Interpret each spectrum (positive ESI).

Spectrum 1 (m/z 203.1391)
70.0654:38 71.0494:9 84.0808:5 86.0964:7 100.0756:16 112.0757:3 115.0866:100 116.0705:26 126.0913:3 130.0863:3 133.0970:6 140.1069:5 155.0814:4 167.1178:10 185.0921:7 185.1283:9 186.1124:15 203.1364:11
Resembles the [M+H]+ spectrum of C4:0 N-Acyl Lysine (CCCC(=O)NCCCCC(N)C(=O)O, m/z 217.1547); the precursor differs by -CH2. So [M+H]+ of C9H18N2O3. Likely change: one CH2 fewer (demethylated form or lower homolog). The formula is firmer than the structure. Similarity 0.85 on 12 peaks. Observed at 0.3 min.
Peak assignments: m/z 186.1124 C9H16NO3+ (NH3 lost); m/z 185.1283 C9H17N2O2+ (H2O lost); m/z 167.1178 C9H15N2O+ (2 H2O lost); m/z 140.1069 C8H14NO+ (CH5NO2 lost); m/z 133.0970 C5H13N2O2+ (C4H6O lost); m/z 130.0863 C6H12NO2+ (C3H7NO lost); m/z 116.0705 C5H10NO2+ (C4H9NO lost); m/z 115.0866 C5H11N2O+ (C4H8O2 lost); m/z 112.0757 C6H10NO+ (C3H9NO2 lost); m/z 100.0756 C5H10NO+; m/z 84.0808 C5H10N+; m/z 71.0494 C4H7O+; m/z 70.0654 C4H8N+

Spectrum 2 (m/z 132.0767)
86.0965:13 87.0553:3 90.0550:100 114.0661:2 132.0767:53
The ion is C4H10N3O2+. Class: Carboxylic acids and derivatives. Observed at 0.3 min.
Peak assignments: m/z 132.0767 precursor; m/z 90.0550 C3H8NO2+ (CH2N2 lost)

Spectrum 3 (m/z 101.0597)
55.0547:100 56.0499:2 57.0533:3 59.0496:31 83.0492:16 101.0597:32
The ion is C5H9O2+. Observed at 0.3 min.
Peak assignments: m/z 101.0597 precursor; m/z 83.0492 C5H7O+ (H2O lost); m/z 59.0496 C3H7O+ (C2H2O lost); m/z 55.0547 C4H7+ (CH2O2 lost)

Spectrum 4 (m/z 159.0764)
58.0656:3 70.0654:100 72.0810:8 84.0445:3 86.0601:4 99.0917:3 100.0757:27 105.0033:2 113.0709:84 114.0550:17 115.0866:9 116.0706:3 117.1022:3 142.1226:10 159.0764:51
Likely formula C6H10N2O3 ([M+H]+, ion C6H11N2O3+). Class: Carboxylic acids and derivatives. Observed at 0.4 min.
Peak assignments: m/z 159.0764 precursor; m/z 115.0866 C5H11N2O+ (CO2 lost); m/z 114.0550 C5H8NO2+ (CH3NO lost); m/z 113.0709 C5H9N2O+ (CH2O2 lost); m/z 100.0757 C5H10NO+ (CHNO2 lost); m/z 72.0810 C4H10N+ (C2HNO3 lost); m/z 70.0654 C4H8N+ (C2H3NO3 lost)

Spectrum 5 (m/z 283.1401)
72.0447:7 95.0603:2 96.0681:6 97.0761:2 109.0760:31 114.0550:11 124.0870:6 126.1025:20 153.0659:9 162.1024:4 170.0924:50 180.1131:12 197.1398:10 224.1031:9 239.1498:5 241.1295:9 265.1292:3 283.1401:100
Likely formula C12H18N4O4 ([M+H]+, ion C12H19N4O4+). Class: Peptidomimetics. Observed at 0.4 min.
Chance of each structure for C12H18N4O4 [M+H]+: CC(=O)NCCC(=O)NC(Cc1cncn1C)C(=O)O (in silico), p=0.23; none of these, p=0.77
Peak assignments: m/z 283.1401 precursor; m/z 265.1292 C12H17N4O3+ (H2O lost); m/z 241.1295 C10H17N4O3+ (C2H2O lost); m/z 239.1498 C11H19N4O2+ (CO2 lost); m/z 224.1031 C10H14N3O3+ (C2H5NO lost); m/z 197.1398 C9H17N4O+ (C3H2O3 lost); m/z 180.1131 C9H14N3O+; m/z 170.0924 C7H12N3O2+; m/z 162.1024 C9H12N3+; m/z 153.0659 C7H9N2O2+; m/z 126.1025 C6H12N3+; m/z 124.0870 C6H10N3+; m/z 114.0550 C5H8NO2+; m/z 109.0760 C6H9N2+; m/z 97.0761 C5H9N2+; m/z 95.0603 C5H7N2+; m/z 72.0447 C3H6NO+

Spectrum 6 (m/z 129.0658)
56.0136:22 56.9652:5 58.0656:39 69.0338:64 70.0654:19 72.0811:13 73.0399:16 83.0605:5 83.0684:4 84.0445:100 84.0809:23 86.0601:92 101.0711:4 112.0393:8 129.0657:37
Neutral formula C5H8N2O2 ([M+H]+); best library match 5,6-dihydro thymine, SMILES CC1CN=C(O)N=C1O. (Diazines). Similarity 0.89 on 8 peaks. Observed at 0.4 min.
Peak assignments: m/z 129.0657 precursor; m/z 112.0393 C5H6NO2+ (NH3 lost); m/z 101.0711 C4H9N2O+ (CO lost); m/z 86.0601 C4H8NO+ (HNCO lost); m/z 84.0445 C4H6NO+ (CH3NO lost); m/z 73.0399 C2H5N2O+ (C3H4O lost); m/z 69.0338 C4H5O+ (CH4N2O lost); m/z 58.0656 C3H8N+ (C2HNO2 lost); m/z 56.0136 C2H2NO+ (C3H7NO lost)

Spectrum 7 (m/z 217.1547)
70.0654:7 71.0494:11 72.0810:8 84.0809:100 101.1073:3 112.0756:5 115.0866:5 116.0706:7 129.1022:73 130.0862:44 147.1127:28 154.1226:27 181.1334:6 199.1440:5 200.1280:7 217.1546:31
C10H20N2O3, seen as [M+H]+. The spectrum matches Lys-C4:0, CCCC(=O)NC(CCCCN)C(=O)O (MSI level 2). Ambiguous: C4:0 N-Acyl Lysine (CCCC(=O)NCCCCC(N)C(=O)O) fits too. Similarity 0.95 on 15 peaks. Observed at 0.4 min.
Peak assignments: m/z 217.1546 precursor; m/z 200.1280 C10H18NO3+ (NH3 lost); m/z 199.1440 C10H19N2O2+ (H2O lost); m/z 181.1334 C10H17N2O+ (2 H2O lost); m/z 154.1226 C9H16NO+ (CH5NO2 lost); m/z 147.1127 C6H15N2O2+ (C4H6O lost); m/z 130.0862 C6H12NO2+ (C4H9NO lost); m/z 129.1022 C6H13N2O+ (C4H8O2 lost); m/z 116.0706 C5H10NO2+; m/z 112.0756 C6H10NO+; m/z 101.1073 C5H13N2+; m/z 84.0809 C5H10N+; m/z 72.0810 C4H10N+; m/z 71.0494 C4H7O+; m/z 70.0654 C4H8N+

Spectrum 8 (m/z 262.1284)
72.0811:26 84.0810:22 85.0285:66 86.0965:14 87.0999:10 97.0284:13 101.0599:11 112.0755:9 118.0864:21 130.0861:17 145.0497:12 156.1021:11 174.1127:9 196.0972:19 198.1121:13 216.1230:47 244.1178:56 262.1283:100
Lipid: CAR 4:1;O2 (C11H19NO6, [M+H]+). Observed at 0.4 min.
Peak assignments: m/z 262.1283 precursor; m/z 244.1178 C11H18NO5+ (H2O lost); m/z 216.1230 C10H18NO4+ (CH2O2 lost); m/z 198.1121 C10H16NO3+ (CH2O2 + H2O lost); m/z 196.0972 C10H14NO3+ (CH6O3 lost); m/z 174.1127 C8H16NO3+ (C3H4O3 lost); m/z 156.1021 C8H14NO2+; m/z 145.0497 C6H9O4+; m/z 130.0861 C6H12NO2+; m/z 118.0864 C5H12NO2+; m/z 112.0755 C6H10NO+; m/z 101.0599 C5H9O2+; m/z 97.0284 C5H5O2+; m/z 86.0965 C5H12N+; m/z 85.0285 C4H5O2+; m/z 84.0810 C5H10N+; m/z 72.0811 C4H10N+

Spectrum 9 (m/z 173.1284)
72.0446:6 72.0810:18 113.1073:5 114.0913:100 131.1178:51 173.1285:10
Putatively N-(4-acetamidobutyl)acetamide (C8H16N2O2, [M+H]+): CC(=O)NCCCCNC(C)=O. Class: Carboxylic acids and derivatives. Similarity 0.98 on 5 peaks. Observed at 0.4 min.
Peak assignments: m/z 173.1285 precursor; m/z 131.1178 C6H15N2O+ (C2H2O lost); m/z 114.0913 C6H12NO+ (C2H5NO lost); m/z 113.1073 C6H13N2+ (C2H4O2 lost); m/z 72.0810 C4H10N+; m/z 72.0446 C3H6NO+

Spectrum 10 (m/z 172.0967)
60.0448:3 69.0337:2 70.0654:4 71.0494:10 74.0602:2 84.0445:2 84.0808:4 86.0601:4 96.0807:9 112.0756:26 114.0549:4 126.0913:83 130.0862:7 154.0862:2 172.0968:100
The ion is C8H14NO3+. Possibly formed in the source. Observed at 0.5 min.
Peak assignments: m/z 172.0968 precursor; m/z 130.0862 C6H12NO2+ (C2H2O lost); m/z 126.0913 C7H12NO+ (CH2O2 lost); m/z 114.0549 C5H8NO2+ (C3H6O lost); m/z 112.0756 C6H10NO+ (C2H4O2 lost); m/z 96.0807 C6H10N+ (C2H4O3 lost); m/z 86.0601 C4H8NO+ (C4H6O2 lost); m/z 84.0808 C5H10N+ (C3H4O3 lost); m/z 71.0494 C4H7O+; m/z 70.0654 C4H8N+

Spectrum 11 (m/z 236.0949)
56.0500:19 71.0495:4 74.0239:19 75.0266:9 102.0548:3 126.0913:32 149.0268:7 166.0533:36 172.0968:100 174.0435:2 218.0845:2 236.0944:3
Likely formula C9H17NO4S ([M+H]+, ion C9H18NO4S+). Class: Carboxylic acids and derivatives. Observed at 0.5 min.
Peak assignments: m/z 236.0944 precursor; m/z 172.0968 C8H14NO3+ (CH4OS lost); m/z 166.0533 C5H12NO3S+ (C4H6O lost); m/z 149.0268 C5H9O3S+ (C4H9NO lost); m/z 126.0913 C7H12NO+; m/z 74.0239 C2H4NO2+; m/z 56.0500 C3H6N+

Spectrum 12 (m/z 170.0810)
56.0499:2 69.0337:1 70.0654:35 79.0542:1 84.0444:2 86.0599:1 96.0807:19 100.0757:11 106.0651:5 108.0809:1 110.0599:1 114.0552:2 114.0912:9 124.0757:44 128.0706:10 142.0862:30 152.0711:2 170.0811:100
The ion is C8H12NO3+. Observed at 0.6 min.
Chance of each structure for C8H11NO3 [M+H]+: CC1OC(=O)C2CCCN2C1=O, p=0.13; none of these, p=0.87
Peak assignments: m/z 170.0811 precursor; m/z 142.0862 C7H12NO2+ (CO lost); m/z 128.0706 C6H10NO2+ (C2H2O lost); m/z 124.0757 C7H10NO+ (CH2O2 lost); m/z 114.0912 C6H12NO+ (C2O2 lost); m/z 114.0552 C5H8NO2+ (C3H4O lost); m/z 106.0651 C7H8N+ (CH2O2 + H2O lost); m/z 100.0757 C5H10NO+ (C3H2O2 lost); m/z 96.0807 C6H10N+ (C2H2O3 lost); m/z 84.0444 C4H6NO+ (C4H6O2 lost); m/z 70.0654 C4H8N+; m/z 56.0499 C3H6N+

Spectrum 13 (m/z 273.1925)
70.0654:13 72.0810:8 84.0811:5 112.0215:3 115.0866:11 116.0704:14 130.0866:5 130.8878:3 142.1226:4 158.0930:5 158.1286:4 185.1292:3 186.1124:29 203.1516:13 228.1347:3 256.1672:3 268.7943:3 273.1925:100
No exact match. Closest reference: C4:0 N-Acyl Arginine, CCCC(=O)NC(CCCN=C(N)N)C(=O)O ([M+H]+ 245.1608), shifted by +28.0313 (+C2H4). Ion C12H25N4O3+, neutral C12H24N4O3. The scaffold is a hypothesis. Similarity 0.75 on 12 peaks. Observed at 0.6 min.
Peak assignments: m/z 273.1925 precursor; m/z 228.1347 C10H18N3O3+ (C2H7N lost); m/z 186.1124 C9H16NO3+ (C3H9N3 lost); m/z 185.1292 C9H17N2O2+ (C3H8N2O lost); m/z 158.1286 C7H16N3O+; m/z 158.0930 C6H12N3O2+; m/z 142.1226 C8H16NO+; m/z 116.0704 C5H10NO2+; m/z 115.0866 C5H11N2O+; m/z 72.0810 C4H10N+; m/z 70.0654 C4H8N+

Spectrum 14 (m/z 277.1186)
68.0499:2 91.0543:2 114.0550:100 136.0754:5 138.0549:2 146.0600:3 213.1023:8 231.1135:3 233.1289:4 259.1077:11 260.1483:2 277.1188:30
Likely formula C14H16N2O4 ([M+H]+, ion C14H17N2O4+). Class: Carboxylic acids and derivatives. Observed at 0.6 min.
Peak assignments: m/z 277.1188 precursor; m/z 259.1077 C14H15N2O3+ (H2O lost); m/z 233.1289 C13H17N2O2+ (CO2 lost); m/z 213.1023 C13H13N2O+ (CH2O2 + H2O lost); m/z 136.0754 C8H10NO+; m/z 114.0550 C5H8NO2+

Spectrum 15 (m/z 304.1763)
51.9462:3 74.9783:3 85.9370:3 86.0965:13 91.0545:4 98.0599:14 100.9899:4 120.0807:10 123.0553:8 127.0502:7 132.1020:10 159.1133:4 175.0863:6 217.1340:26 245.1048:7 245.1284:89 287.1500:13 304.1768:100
Likely formula C15H21N5O2 ([M+H]+, ion C15H22N5O2+). Class: Carboxylic acids and derivatives. Observed at 0.6 min.
Chance of each structure for C15H21N5O2 [M+H]+: N=C(N)NCCCC1NC(=O)C(Cc2ccccc2)NC1=O, p=0.60; none of these, p=0.40
Peak assignments: m/z 304.1768 precursor; m/z 287.1500 C15H19N4O2+ (NH3 lost); m/z 245.1284 C14H17N2O2+ (CH5N3 lost); m/z 217.1340 C13H17N2O+ (C2H5N3O lost); m/z 175.0863 C10H11N2O+; m/z 159.1133 C7H15N2O2+; m/z 132.1020 C6H14NO2+; m/z 127.0502 C5H7N2O2+; m/z 123.0553 C6H7N2O+; m/z 120.0807 C8H10N+; m/z 98.0599 C5H8NO+; m/z 91.0545 C7H7+; m/z 86.0965 C5H12N+

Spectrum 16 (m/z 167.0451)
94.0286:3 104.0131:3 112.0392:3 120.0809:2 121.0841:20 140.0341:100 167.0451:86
Likely formula C7H6N2O3 ([M+H]+, ion C7H7N2O3+). Class: Pyridines and derivatives. Observed at 0.7 min.
Chance of each structure for C7H6N2O3 [M+H]+: 6-carbamoylpyridine-2-carboxylic acid, NC(=O)c1cccc(C(=O)O)n1, p=0.14; 2-carbamoylpyridine-4-carboxylic acid, NC(=O)c1cc(C(=O)O)ccn1, p=0.05; none of these, p=0.81
Peak assignments: m/z 167.0451 precursor; m/z 140.0341 C6H6NO3+ (HCN lost)

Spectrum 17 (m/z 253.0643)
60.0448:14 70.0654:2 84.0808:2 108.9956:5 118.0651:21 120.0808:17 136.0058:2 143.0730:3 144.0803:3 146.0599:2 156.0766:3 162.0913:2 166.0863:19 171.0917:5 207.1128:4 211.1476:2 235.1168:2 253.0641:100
Level 4: C11H12N2O3S | [M+H]+. Observed at 0.7 min.
Peak assignments: m/z 253.0641 precursor; m/z 171.0917 C11H11N2+ (H2O3S lost); m/z 166.0863 C9H12NO2+ (C2HNOS lost); m/z 162.0913 C10H12NO+ (CHNO2S lost); m/z 146.0599 C9H8NO+; m/z 144.0803 C10H10N+; m/z 143.0730 C10H9N+•; m/z 136.0058 C3H6NO3S+; m/z 120.0808 C8H10N+; m/z 118.0651 C8H8N+; m/z 108.9956 C2H5O3S+; m/z 84.0808 C5H10N+; m/z 70.0654 C4H8N+; m/z 60.0448 C2H6NO+

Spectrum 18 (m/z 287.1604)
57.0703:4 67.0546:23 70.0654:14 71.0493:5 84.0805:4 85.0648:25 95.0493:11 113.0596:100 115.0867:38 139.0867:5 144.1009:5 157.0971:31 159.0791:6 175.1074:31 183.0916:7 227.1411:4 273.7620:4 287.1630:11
Likely formula C13H22N2O5 ([M+H]+, ion C13H23N2O5+). Class: Carboxylic acids and derivatives. Observed at 0.7 min.
Chance of each structure for C13H22N2O5 [M+H]+: CC(=O)NC(CCCNC(=O)C=C(C)CCO)C(=O)O (in silico), p=0.07; CC(=O)NC(C=O)CCCN(O)C(=O)C=C(C)CCO (in silico), p=0.03; none of these, p=0.90
Peak assignments: m/z 287.1630 precursor; m/z 183.0916 C12H11N2+; m/z 175.1074 C7H15N2O3+; m/z 157.0971 C7H13N2O2+; m/z 139.0867 C7H11N2O+; m/z 115.0867 C5H11N2O+; m/z 113.0596 C6H9O2+; m/z 95.0493 C6H7O+; m/z 85.0648 C5H9O+; m/z 84.0805 C5H10N+; m/z 71.0493 C4H7O+; m/z 70.0654 C4H8N+; m/z 67.0546 C5H7+; m/z 57.0703 C4H9+

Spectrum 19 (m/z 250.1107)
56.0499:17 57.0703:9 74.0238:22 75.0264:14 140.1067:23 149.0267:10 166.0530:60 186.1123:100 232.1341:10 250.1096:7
The ion is C10H20NO4S+. Class: Carboxylic acids and derivatives. Observed at 0.9 min.
Peak assignments: m/z 250.1096 precursor; m/z 186.1123 C9H16NO3+ (CH4OS lost); m/z 166.0530 C5H12NO3S+ (C5H8O lost); m/z 149.0267 C5H9O3S+; m/z 140.1067 C8H14NO+; m/z 75.0264 C3H7S+; m/z 74.0238 C2H4NO2+; m/z 57.0703 C4H9+; m/z 56.0499 C3H6N+

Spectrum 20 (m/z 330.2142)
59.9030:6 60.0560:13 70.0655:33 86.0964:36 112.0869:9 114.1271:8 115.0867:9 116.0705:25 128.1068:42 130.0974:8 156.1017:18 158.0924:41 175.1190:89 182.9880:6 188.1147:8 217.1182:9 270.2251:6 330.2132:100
Likely formula C14H27N5O4 ([M+H]+, ion C14H28N5O4+). Observed at 1.0 min.
Peak assignments: m/z 330.2132 precursor; m/z 217.1182 C9H17N2O4+; m/z 188.1147 C6H14N5O2+; m/z 175.1190 C6H15N4O2+; m/z 158.0924 C6H12N3O2+; m/z 156.1017 C8H14NO2+; m/z 130.0974 C5H12N3O+; m/z 128.1068 C7H14NO+; m/z 116.0705 C5H10NO2+; m/z 115.0867 C5H11N2O+; m/z 114.1271 C7H16N+; m/z 112.0869 C5H10N3+; m/z 86.0964 C5H12N+; m/z 70.0655 C4H8N+

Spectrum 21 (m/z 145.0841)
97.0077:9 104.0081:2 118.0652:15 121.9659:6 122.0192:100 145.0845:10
Unassigned. Observed at 1.0 min.

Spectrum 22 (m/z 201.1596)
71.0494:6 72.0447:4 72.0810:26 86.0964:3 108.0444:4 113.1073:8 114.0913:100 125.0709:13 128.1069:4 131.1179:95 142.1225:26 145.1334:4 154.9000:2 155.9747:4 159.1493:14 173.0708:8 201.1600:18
Likely formula C10H20N2O2 ([M+H]+, ion C10H21N2O2+). Observed at 1.2 min.
Peak assignments: m/z 201.1600 precursor; m/z 159.1493 C8H19N2O+ (C2H2O lost); m/z 145.1334 C7H17N2O+ (C3H4O lost); m/z 142.1225 C8H16NO+ (C2H5NO lost); m/z 131.1179 C6H15N2O+ (C4H6O lost); m/z 128.1069 C7H14NO+ (C3H7NO lost); m/z 114.0913 C6H12NO+ (C4H9NO lost); m/z 113.1073 C6H13N2+ (C4H8O2 lost); m/z 72.0810 C4H10N+; m/z 72.0447 C3H6NO+; m/z 71.0494 C4H7O+

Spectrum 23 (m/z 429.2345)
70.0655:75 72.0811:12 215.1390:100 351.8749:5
Likely formula C19H32N4O7 ([M+H]+, ion C19H33N4O7+). Class: Polypeptides. Observed at 1.3 min.
Chance of each structure for C19H32N4O7 [M+H]+: CC(C)C(N)C(=O)NC(CC(=O)O)C(=O)N1CCCC1C(=O)NC(C(=O)O)C(C)C (in silico), p=0.22; none of these, p=0.78
Peak assignments: m/z 215.1390 C10H19N2O3+; m/z 72.0811 C4H10N+; m/z 70.0655 C4H8N+

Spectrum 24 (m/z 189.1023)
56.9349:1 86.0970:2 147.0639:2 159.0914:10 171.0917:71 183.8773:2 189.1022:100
Likely formula C11H12N2O ([M+H]+, ion C11H13N2O+). Observed at 2.1 min.
Peak assignments: m/z 189.1022 precursor; m/z 171.0917 C11H11N2+ (H2O lost); m/z 159.0914 C10H11N2+ (CH2O lost)

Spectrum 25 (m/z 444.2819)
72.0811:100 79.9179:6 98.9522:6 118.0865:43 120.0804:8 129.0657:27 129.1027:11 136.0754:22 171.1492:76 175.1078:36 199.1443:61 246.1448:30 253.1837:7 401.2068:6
Likely formula C20H37N5O6 ([M+H]+, ion C20H38N5O6+). Class: Polypeptides. Observed at 2.1 min.
Chance of each structure for C20H37N5O6 [M+H]+: CC(NC(=O)C(NC(=O)C(N)C(C)C)C(C)C)C(=O)NCC(=O)NC(C(=O)O)C(C)C (in silico), p=0.21; none of these, p=0.79
Peak assignments: m/z 246.1448 C10H20N3O4+; m/z 199.1443 C10H19N2O2+; m/z 175.1078 C7H15N2O3+; m/z 171.1492 C9H19N2O+; m/z 136.0754 C8H10NO+; m/z 129.1027 C6H13N2O+; m/z 129.0657 C5H9N2O2+; m/z 120.0804 C8H10N+; m/z 118.0865 C5H12NO2+; m/z 72.0811 C4H10N+

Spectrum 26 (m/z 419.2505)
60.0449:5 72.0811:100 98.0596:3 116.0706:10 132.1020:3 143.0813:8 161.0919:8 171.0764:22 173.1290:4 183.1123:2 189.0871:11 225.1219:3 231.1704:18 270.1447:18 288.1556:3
Likely formula C18H34N4O7 ([M+H]+, ion C18H35N4O7+). Class: Carboxylic acids and derivatives. Observed at 2.2 min.
Chance of each structure for C18H34N4O7 [M+H]+: CC(C)CC(NC(=O)C(NC(=O)C(NC(=O)C(N)CO)C(C)O)C(C)C)C(=O)O, p=0.22; CCC(C)C(NC(=O)C(NC(=O)C(NC(=O)C(N)CO)C(C)O)C(C)C)C(=O)O (in silico), p=0.03; none of these, p=0.75
Peak assignments: m/z 270.1447 C12H20N3O4+; m/z 231.1704 C11H23N2O3+; m/z 189.0871 C7H13N2O4+; m/z 173.1290 C8H17N2O2+; m/z 171.0764 C7H11N2O3+; m/z 161.0919 C6H13N2O3+; m/z 143.0813 C6H11N2O2+; m/z 116.0706 C5H10NO2+; m/z 72.0811 C4H10N+; m/z 60.0449 C2H6NO+

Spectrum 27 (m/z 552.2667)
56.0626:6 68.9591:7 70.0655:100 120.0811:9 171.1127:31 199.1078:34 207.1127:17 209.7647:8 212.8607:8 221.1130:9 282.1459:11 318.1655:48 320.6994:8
Likely formula C25H37N5O9 ([M+H]+, ion C25H38N5O9+). Class: Polypeptides. Observed at 2.4 min.
Chance of each structure for C25H37N5O9 [M+H]+: CC(O)C(NC(=O)C(NC(=O)C1CCCN1C(=O)C(Cc1ccccc1)NC(=O)C(N)CO)C(C)O)C(=O)O (in silico), p=0.20; none of these, p=0.80
Peak assignments: m/z 318.1655 C13H24N3O6+; m/z 282.1459 C15H22O5+•; m/z 221.1130 C8H17N2O5+; m/z 207.1127 C11H15N2O2+; m/z 199.1078 C9H15N2O3+; m/z 171.1127 C8H15N2O2+; m/z 120.0811 C8H10N+; m/z 70.0655 C4H8N+

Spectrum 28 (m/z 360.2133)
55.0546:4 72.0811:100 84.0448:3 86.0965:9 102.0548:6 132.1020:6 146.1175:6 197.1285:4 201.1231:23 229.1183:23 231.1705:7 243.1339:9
Likely formula C16H29N3O6 ([M+H]+, ion C16H30N3O6+). Class: Carboxylic acids and derivatives. Observed at 2.4 min.
Peak assignments: m/z 243.1339 C11H19N2O4+; m/z 231.1705 C11H23N2O3+; m/z 229.1183 C10H17N2O4+; m/z 201.1231 C9H17N2O3+; m/z 146.1175 C7H16NO2+; m/z 132.1020 C6H14NO2+; m/z 102.0548 C4H8NO2+; m/z 86.0965 C5H12N+; m/z 72.0811 C4H10N+

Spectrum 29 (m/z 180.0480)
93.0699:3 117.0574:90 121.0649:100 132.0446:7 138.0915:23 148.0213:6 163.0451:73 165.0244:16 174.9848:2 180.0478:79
Likely formula C9H9NOS ([M+H]+, ion C9H10NOS+). Class: Indoles and derivatives. Observed at 2.5 min.
Chance of each structure for C9H9NOS [M+H]+: 3-methylsulfinyl-1H-indole, CS(=O)c1c[nH]c2ccccc12, p=0.21; none of these, p=0.79
Peak assignments: m/z 180.0478 precursor; m/z 165.0244 C8H7NOS+•; m/z 163.0451 C9H9NS+•; m/z 148.0213 C8H6NS+ (CH4O lost); m/z 132.0446 C8H6NO+ (CH4S lost); m/z 121.0649 C8H9O+ (CHNS lost); m/z 117.0574 C8H7N+•

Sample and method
Source given for the study: environmental samples
Acquired on: Q Exactive
Method: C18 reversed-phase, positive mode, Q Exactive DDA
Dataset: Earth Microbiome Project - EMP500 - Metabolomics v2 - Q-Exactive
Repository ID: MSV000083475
